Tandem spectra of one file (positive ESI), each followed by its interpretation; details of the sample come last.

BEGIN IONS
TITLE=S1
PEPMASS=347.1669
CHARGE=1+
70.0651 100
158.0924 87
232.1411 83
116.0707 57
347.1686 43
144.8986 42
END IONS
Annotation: Likely formula C12H22N6O6 ([M+H]+, ion C12H23N6O6+). Likely class: Polypeptides. RT = 834 s Collision energy 50.
Structure candidates for C12H22N6O6 [M+H]+, most likely first: Asp-Gly-Arg, NC(N)=NCCCC(NC(=O)CNC(=O)C(N)CC(=O)O)C(=O)O: 0.21; other: 0.79
Fragment ions: 347.1686 precursor; 232.1411 C8H18N5O3+; 158.0924 C6H12N3O2+; 116.0707 C5H10NO2+; 70.0651 C4H8N+

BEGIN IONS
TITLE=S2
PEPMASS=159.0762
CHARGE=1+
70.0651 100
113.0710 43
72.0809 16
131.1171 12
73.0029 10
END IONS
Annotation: The ion is C6H11N2O3+. RT = 654 s Collision energy 50.
Fragment ions: 113.0710 C5H9N2O+ (loss of CH2O2); 72.0809 C4H10N+ (loss of C2HNO3); 70.0651 C4H8N+ (loss of C2H3NO3)

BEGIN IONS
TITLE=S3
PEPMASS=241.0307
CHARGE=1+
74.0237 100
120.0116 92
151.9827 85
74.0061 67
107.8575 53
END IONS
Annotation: Cystine, NC(CSSCC(N)C(=O)O)C(=O)O; C6H12N2O4S2, [M+H]+. No standard was run. Likely class: Carboxylic acids and derivatives. RT = 813 s Collision energy 50.
Structure candidates for C6H12N2O4S2 [M+H]+, most likely first: Cystine, NC(CSSCC(N)C(=O)O)C(=O)O: 0.92; other: 0.08
Fragment ions: 151.9827 C3H6NO2S2+ (loss of C3H7NO2); 120.0116 C3H6NO2S+; 74.0237 C2H4NO2+; 74.0061 C2H4NS+

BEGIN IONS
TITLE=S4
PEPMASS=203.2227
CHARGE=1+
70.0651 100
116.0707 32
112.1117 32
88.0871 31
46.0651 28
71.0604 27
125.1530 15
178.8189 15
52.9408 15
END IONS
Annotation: The ion is C10H27N4+. RT = 653 s Collision energy 50.
Structure candidates for C10H26N4 [M+H]+, most likely first: Spermine, NCCCNCCCCNCCCN: 0.20; other: 0.80
Fragment ions: 88.0871 C3H10N3+; 71.0604 C3H7N2+; 70.0651 C4H8N+; 46.0651 C2H8N+

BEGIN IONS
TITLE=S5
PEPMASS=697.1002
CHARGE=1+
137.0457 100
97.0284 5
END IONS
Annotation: The ion is C20H27N8O16P2+. Likely class: Purine nucleotides. RT = 714 s Collision energy 50.
Structure candidates for C10H13N4O8P [2M+H]+, most likely first: Inosine-5'-monophosphate, O=c1nc[nH]c2c1ncn2C1OC(COP(=O)(O)O)C(O)C1O: 0.30; other: 0.70
Fragment ions: 137.0457 C5H5N4O+; 97.0284 C5H5O2+

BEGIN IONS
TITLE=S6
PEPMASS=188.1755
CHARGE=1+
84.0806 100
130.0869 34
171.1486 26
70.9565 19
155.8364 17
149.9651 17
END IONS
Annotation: The ion is C9H22N3O+. RT = 733 s Collision energy 50.
Fragment ions: 171.1486 C9H19N2O+ (loss of NH3); 84.0806 C5H10N+

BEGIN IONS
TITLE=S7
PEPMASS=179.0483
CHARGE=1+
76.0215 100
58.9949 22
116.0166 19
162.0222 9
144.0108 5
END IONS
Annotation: Putatively Cys-gly (C5H10N2O3S, [M+H]+): NC(CS)C(O)=NCC(=O)O. (Carboxylic acids and derivatives). RT = 681 s Collision energy 50.
Fragment ions: 162.0222 C5H8NO3S+ (loss of NH3); 144.0108 C5H6NO2S+ (loss of H2O + NH3); 116.0166 C4H6NOS+ (loss of CH5NO2); 76.0215 C2H6NS+; 58.9949 C2H3S+

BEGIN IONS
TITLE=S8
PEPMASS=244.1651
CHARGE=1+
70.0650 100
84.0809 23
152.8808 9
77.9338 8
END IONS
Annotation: The ion is C11H22N3O3+. Likely class: Carboxylic acids and derivatives. RT = 775 s Collision energy 50.
Structure candidates for C11H21N3O3 [M+H]+, most likely first: prolyllysine, NCCCCC(NC(=O)C1CCCN1)C(=O)O: 0.28; N6-Prolyl-Lysine, NC(CCCCNC(=O)C1CCCN1)C(=O)O: 0.05; other: 0.67
Fragment ions: 84.0809 C5H10N+; 70.0650 C4H8N+

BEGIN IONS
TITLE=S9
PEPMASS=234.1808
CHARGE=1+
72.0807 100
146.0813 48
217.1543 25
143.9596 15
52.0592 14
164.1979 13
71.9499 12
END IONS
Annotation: Likely formula C10H23N3O3 ([M+H]+, ion C10H24N3O3+). RT = 880 s Collision energy 50.
Structure candidates for C10H23N3O3 [M+H]+, most likely first: NCCCCNCCCNC(=O)C(O)CO (in silico): 0.17; NCCCNCCCCNC(=O)C(O)CO (in silico): 0.05; other: 0.78
Fragment ions: 217.1543 C10H21N2O3+ (loss of NH3); 146.0813 C6H12NO3+ (loss of C4H12N2); 72.0807 C4H10N+

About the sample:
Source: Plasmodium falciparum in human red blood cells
Instrument: Thermo Orbitrap Exploris 240
Time: 12 h
Health: infected
Dose: 41 µM
Strain: PfD7-GFP
Material: red blood cells
Sample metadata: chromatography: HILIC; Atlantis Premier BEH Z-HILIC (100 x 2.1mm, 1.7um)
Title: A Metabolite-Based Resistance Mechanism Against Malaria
